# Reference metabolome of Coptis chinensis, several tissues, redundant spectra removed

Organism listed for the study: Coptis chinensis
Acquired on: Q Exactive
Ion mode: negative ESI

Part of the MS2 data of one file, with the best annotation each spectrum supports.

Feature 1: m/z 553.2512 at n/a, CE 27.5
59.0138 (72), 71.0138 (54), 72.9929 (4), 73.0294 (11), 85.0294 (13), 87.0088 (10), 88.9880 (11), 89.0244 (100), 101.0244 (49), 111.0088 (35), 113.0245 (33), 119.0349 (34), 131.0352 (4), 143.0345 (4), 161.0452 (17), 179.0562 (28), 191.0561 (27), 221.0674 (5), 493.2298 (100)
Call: Likely formula C22H38O12 ([M+CH3COO]-, ion C24H41O14-).
Peak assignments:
  m/z 59.0138 C2H3O2-
  m/z 71.0138 C3H3O2-
  m/z 73.0294 C3H5O2-
  m/z 85.0294 C4H5O2-
  m/z 87.0088 C3H3O3-
  m/z 88.9880 C2HO4-
  m/z 89.0244 C3H5O3-
  m/z 101.0244 C4H5O3-
  m/z 111.0088 C5H3O3-
  m/z 113.0245 C5H5O3-
  m/z 119.0349 C4H7O4-
  m/z 161.0452 C6H9O5-
  m/z 179.0562 C6H11O6-
  m/z 191.0561 C7H11O6-
  m/z 221.0674 C8H13O7-
  m/z 493.2298 C22H37O12- loss of C2H4O2

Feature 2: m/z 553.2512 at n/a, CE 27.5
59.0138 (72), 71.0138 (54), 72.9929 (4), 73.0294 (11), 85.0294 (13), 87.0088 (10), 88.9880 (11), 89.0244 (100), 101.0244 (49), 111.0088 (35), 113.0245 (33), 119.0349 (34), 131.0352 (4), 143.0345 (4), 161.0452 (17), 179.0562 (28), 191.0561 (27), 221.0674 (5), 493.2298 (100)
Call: Ion formula C24H41O14-; adduct and structure open.
Peak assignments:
  m/z 59.0138 C2H3O2-
  m/z 71.0138 C3H3O2-
  m/z 73.0294 C3H5O2-
  m/z 85.0294 C4H5O2-
  m/z 87.0088 C3H3O3-
  m/z 88.9880 C2HO4-
  m/z 89.0244 C3H5O3-
  m/z 101.0244 C4H5O3-
  m/z 111.0088 C5H3O3-
  m/z 113.0245 C5H5O3-
  m/z 119.0349 C4H7O4-
  m/z 161.0452 C6H9O5-
  m/z 179.0562 C6H11O6-
  m/z 191.0561 C7H11O6-
  m/z 221.0674 C8H13O7-
  m/z 493.2298 C22H37O12- loss of C2H4O2

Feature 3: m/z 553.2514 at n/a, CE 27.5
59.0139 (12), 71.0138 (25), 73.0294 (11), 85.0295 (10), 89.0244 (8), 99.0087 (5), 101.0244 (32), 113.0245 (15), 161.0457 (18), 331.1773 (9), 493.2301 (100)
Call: Likely formula C22H38O12 ([M+CH3COO]-, ion C24H41O14-).
Peak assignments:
  m/z 59.0139 C2H3O2-
  m/z 71.0138 C3H3O2-
  m/z 73.0294 C3H5O2-
  m/z 85.0295 C4H5O2-
  m/z 89.0244 C3H5O3-
  m/z 99.0087 C4H3O3-
  m/z 101.0244 C4H5O3-
  m/z 113.0245 C5H5O3-
  m/z 161.0457 C6H9O5-
  m/z 331.1773 C16H27O7-
  m/z 493.2301 C22H37O12- loss of C2H4O2

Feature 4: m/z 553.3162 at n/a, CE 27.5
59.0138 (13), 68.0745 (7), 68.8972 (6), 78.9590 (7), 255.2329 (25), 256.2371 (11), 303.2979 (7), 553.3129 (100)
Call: No confident match or formula.

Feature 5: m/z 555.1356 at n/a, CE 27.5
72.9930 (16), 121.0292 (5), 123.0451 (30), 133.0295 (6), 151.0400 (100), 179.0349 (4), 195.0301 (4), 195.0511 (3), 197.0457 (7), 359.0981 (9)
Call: Likely formula C24H28O15 ([M-H]-, ion C24H27O15-).
Peak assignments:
  m/z 72.9930 C2HO3-
  m/z 121.0292 C7H5O2-
  m/z 123.0451 C7H7O2-
  m/z 133.0295 C8H5O2-
  m/z 151.0400 C8H7O3-
  m/z 195.0301 C9H7O5-
  m/z 197.0457 C9H9O5-
  m/z 359.0981 C15H19O10-

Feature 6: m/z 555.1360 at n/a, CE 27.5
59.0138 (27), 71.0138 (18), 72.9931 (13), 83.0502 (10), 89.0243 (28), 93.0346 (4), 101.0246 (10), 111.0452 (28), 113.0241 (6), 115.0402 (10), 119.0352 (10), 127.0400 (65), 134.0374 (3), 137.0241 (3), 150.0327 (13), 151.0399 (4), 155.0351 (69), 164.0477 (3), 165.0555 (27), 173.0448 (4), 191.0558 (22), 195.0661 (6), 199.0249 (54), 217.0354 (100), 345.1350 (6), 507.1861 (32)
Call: Best ion formula, uncertain: C24H27O15-.
Peak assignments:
  m/z 59.0138 C2H3O2-
  m/z 71.0138 C3H3O2-
  m/z 72.9931 C2HO3-
  m/z 83.0502 C5H7O-
  m/z 89.0243 C3H5O3-
  m/z 101.0246 C4H5O3-
  m/z 111.0452 C6H7O2-
  m/z 113.0241 C5H5O3-
  m/z 115.0402 C5H7O3-
  m/z 119.0352 C4H7O4-
  m/z 127.0400 C6H7O3-
  m/z 150.0327 C8H6O3-•
  m/z 151.0399 C8H7O3-
  m/z 155.0351 C7H7O4-
  m/z 165.0555 C9H9O3-
  m/z 173.0448 C7H9O5-
  m/z 191.0558 C7H11O6-
  m/z 195.0661 C10H11O4-
  m/z 199.0249 C8H7O6-
  m/z 217.0354 C8H9O7-
  m/z 345.1350 C19H21O6-

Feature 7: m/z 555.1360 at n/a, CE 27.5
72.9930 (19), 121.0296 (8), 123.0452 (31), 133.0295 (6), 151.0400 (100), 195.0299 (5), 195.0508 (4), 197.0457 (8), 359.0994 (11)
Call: Likely formula C24H28O15 ([M-H]-, ion C24H27O15-).
Peak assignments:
  m/z 72.9930 C2HO3-
  m/z 121.0296 C7H5O2-
  m/z 123.0452 C7H7O2-
  m/z 133.0295 C8H5O2-
  m/z 151.0400 C8H7O3-
  m/z 195.0299 C9H7O5-
  m/z 195.0508 C6H11O7-
  m/z 197.0457 C9H9O5-
  m/z 359.0994 C15H19O10-

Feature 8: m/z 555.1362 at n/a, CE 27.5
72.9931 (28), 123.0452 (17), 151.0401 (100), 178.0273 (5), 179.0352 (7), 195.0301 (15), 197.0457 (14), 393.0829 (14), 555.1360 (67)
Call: Likely formula C24H28O15 ([M-H]-, ion C24H27O15-).
Peak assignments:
  m/z 72.9931 C2HO3-
  m/z 123.0452 C7H7O2-
  m/z 151.0401 C8H7O3-
  m/z 179.0352 C9H7O4-
  m/z 195.0301 C9H7O5-
  m/z 197.0457 C9H9O5-
  m/z 393.0829 C18H17O10-
  m/z 555.1360 C24H27O15- (precursor)

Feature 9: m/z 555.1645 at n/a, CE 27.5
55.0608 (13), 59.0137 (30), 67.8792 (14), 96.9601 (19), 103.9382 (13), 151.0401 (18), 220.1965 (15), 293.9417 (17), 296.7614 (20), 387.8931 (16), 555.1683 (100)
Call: Not annotated.

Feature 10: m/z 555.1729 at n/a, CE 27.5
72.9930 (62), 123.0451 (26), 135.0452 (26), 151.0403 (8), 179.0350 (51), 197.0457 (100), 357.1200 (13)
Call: Likely formula C25H32O14 ([M-H]-, ion C25H31O14-).
Peak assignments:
  m/z 72.9930 C2HO3-
  m/z 123.0451 C7H7O2-
  m/z 135.0452 C8H7O2-
  m/z 151.0403 C8H7O3-
  m/z 179.0350 C9H7O4-
  m/z 197.0457 C9H9O5-
  m/z 357.1200 C16H21O9-

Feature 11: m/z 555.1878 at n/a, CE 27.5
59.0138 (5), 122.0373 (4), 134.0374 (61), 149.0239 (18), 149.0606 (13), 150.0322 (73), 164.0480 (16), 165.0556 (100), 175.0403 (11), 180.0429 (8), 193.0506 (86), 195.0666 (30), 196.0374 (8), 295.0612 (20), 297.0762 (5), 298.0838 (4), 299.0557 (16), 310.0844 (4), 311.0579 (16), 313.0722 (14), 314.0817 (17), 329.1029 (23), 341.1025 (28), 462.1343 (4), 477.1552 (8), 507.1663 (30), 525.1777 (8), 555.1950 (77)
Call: Not annotated.

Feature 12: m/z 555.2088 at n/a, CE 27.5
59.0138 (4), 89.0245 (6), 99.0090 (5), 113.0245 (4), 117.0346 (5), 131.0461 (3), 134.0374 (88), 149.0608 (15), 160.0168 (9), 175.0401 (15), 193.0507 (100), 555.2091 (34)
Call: Likely formula C26H36O13 ([M-H]-, ion C26H35O13-).
Peak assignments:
  m/z 59.0138 C2H3O2-
  m/z 89.0245 C3H5O3-
  m/z 99.0090 C4H3O3-
  m/z 117.0346 C8H5O-
  m/z 134.0374 C8H6O2-•
  m/z 149.0608 C9H9O2-
  m/z 175.0401 C10H7O3-
  m/z 193.0507 C10H9O4-
  m/z 555.2091 C26H35O13- (precursor)

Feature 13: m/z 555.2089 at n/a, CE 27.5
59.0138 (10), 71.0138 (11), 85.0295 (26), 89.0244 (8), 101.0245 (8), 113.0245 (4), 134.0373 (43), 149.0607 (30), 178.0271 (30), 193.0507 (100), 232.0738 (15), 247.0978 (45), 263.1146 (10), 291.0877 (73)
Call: Ion formula C26H35O13-; adduct and structure open.
Peak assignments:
  m/z 59.0138 C2H3O2-
  m/z 71.0138 C3H3O2-
  m/z 85.0295 C4H5O2-
  m/z 89.0244 C3H5O3-
  m/z 101.0245 C4H5O3-
  m/z 134.0373 C8H6O2-•
  m/z 149.0607 C9H9O2-
  m/z 178.0271 C9H6O4-•
  m/z 193.0507 C10H9O4-
  m/z 232.0738 C13H12O4-•
  m/z 247.0978 C14H15O4-
  m/z 263.1146 C11H19O7-
  m/z 291.0877 C15H15O6-

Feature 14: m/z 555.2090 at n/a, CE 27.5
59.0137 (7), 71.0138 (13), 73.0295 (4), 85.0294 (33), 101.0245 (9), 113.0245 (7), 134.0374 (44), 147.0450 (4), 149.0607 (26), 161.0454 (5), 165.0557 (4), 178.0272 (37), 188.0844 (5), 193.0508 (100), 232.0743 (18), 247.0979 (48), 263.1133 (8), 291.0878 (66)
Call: Ion formula C26H35O13-; adduct and structure open.
Peak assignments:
  m/z 59.0137 C2H3O2-
  m/z 71.0138 C3H3O2-
  m/z 85.0294 C4H5O2-
  m/z 101.0245 C4H5O3-
  m/z 113.0245 C5H5O3-
  m/z 134.0374 C8H6O2-•
  m/z 147.0450 C9H7O2-
  m/z 149.0607 C9H9O2-
  m/z 161.0454 C6H9O5-
  m/z 178.0272 C9H6O4-•
  m/z 193.0508 C10H9O4-
  m/z 232.0743 C13H12O4-•
  m/z 247.0979 C14H15O4-
  m/z 263.1133 C11H19O7-
  m/z 291.0878 C15H15O6-

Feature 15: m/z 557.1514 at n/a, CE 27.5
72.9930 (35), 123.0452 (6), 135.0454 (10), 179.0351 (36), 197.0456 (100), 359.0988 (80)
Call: Best ion formula, uncertain: C24H29O15-.
Peak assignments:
  m/z 72.9930 C2HO3-
  m/z 123.0452 C7H7O2-
  m/z 135.0454 C8H7O2-
  m/z 179.0351 C9H7O4-
  m/z 197.0456 C9H9O5-
  m/z 359.0988 C15H19O10-

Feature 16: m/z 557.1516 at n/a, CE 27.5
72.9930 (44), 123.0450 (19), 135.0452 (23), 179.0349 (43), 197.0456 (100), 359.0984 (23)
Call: Best ion formula, uncertain: C24H29O15-.
Peak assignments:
  m/z 72.9930 C2HO3-
  m/z 123.0450 C7H7O2-
  m/z 135.0452 C8H7O2-
  m/z 179.0349 C9H7O4-
  m/z 197.0456 C9H9O5-
  m/z 359.0984 C15H19O10-

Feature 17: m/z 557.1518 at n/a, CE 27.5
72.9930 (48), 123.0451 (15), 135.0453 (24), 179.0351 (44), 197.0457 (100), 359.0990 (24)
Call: Best ion formula, uncertain: C24H29O15-.
Peak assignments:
  m/z 72.9930 C2HO3-
  m/z 123.0451 C7H7O2-
  m/z 135.0453 C8H7O2-
  m/z 179.0351 C9H7O4-
  m/z 197.0457 C9H9O5-
  m/z 359.0990 C15H19O10-

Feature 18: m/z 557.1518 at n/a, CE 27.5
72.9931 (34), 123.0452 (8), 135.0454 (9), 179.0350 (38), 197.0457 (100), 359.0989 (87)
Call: Best ion formula, uncertain: C24H29O15-.
Peak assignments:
  m/z 72.9931 C2HO3-
  m/z 123.0452 C7H7O2-
  m/z 135.0454 C8H7O2-
  m/z 179.0350 C9H7O4-
  m/z 197.0457 C9H9O5-
  m/z 359.0989 C15H19O10-

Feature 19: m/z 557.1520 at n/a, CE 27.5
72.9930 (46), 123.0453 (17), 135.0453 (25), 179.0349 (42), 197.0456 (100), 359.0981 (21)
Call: Best ion formula, uncertain: C24H29O15-.
Peak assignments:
  m/z 72.9930 C2HO3-
  m/z 123.0453 C7H7O2-
  m/z 135.0453 C8H7O2-
  m/z 179.0349 C9H7O4-
  m/z 197.0456 C9H9O5-
  m/z 359.0981 C15H19O10-

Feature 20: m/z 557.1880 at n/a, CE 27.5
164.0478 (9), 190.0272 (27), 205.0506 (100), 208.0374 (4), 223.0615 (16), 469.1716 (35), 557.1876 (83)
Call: Ion formula C25H33O14-; adduct and structure open.
Peak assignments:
  m/z 190.0272 C10H6O4-•
  m/z 205.0506 C11H9O4-
  m/z 223.0615 C11H11O5-
  m/z 469.1716 C22H29O11- loss of C3H4O3
  m/z 557.1876 C25H33O14- (precursor)
